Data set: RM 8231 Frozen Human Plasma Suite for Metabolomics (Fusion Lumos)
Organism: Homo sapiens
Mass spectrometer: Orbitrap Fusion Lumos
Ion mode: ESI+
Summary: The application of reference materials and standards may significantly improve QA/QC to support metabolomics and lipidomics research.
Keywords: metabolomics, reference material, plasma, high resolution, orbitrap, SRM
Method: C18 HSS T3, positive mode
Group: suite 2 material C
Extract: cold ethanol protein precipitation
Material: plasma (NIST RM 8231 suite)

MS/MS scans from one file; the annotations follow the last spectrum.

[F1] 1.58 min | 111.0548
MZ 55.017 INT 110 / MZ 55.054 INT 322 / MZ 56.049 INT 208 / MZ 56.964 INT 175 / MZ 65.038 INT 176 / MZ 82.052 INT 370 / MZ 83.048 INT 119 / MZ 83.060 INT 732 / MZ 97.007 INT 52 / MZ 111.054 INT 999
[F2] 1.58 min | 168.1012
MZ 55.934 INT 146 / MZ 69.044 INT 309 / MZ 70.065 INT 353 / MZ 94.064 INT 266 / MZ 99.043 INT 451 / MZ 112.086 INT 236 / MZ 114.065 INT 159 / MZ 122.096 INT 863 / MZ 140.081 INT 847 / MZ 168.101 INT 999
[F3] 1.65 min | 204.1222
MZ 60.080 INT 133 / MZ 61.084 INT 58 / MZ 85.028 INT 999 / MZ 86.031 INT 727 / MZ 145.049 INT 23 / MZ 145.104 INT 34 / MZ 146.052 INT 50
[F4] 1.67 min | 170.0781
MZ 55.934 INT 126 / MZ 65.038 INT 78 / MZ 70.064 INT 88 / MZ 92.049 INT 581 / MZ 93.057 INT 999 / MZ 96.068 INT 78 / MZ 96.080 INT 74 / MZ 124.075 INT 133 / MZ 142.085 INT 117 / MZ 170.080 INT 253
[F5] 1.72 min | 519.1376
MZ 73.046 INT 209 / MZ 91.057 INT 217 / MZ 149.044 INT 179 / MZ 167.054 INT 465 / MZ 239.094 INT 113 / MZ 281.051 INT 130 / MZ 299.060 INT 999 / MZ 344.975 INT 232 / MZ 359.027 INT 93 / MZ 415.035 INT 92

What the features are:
F1 (111.0548): The ion is C5H7N2O+. Likely class: Azoles. Estimated probability 1.00.
Peak formulas, by exact mass: 55.017 = C3H3O+; 55.054 = C4H7+; 56.049 = C3H6N+; 83.060 = C4H7N2+; 111.054 = C5H7N2O+ (precursor)
F2 (168.1012): The ion is C9H14NO2+.
Peak formulas, by exact mass: 70.065 = C4H8N+; 94.064 = C6H8N+; 99.043 = C5H7O2+; 122.096 = C8H12N+; 168.101 = C9H14NO2+ (precursor)
F3 (204.1222): The ion is C9H18NO4+. Likely class: Fatty Acyls. Estimated probability 1.00.
Candidates for C9H18NO4 [M+H]+, with the chance of each: Acetylcarnitine, CC(=O)OC(CC(=O)O)C[N+](C)(C)C: 30%; something else: 70%
Peak formulas, by exact mass: 60.080 = C3H10N+; 85.028 = C4H5O2+
F4 (170.0781): Likely formula C6H13NO3 ([M+Na]+, ion C6H13NNaO3+). Another ion of the same compound would help confirm this. Estimated probability 0.92.
Peak formulas, by exact mass: 65.038 = C5H5+; 70.064 = C4H8N+; 92.049 = C6H6N+; 93.057 = C6H7N+•; 96.080 = C6H10N+
F5 (519.1376): No annotation.
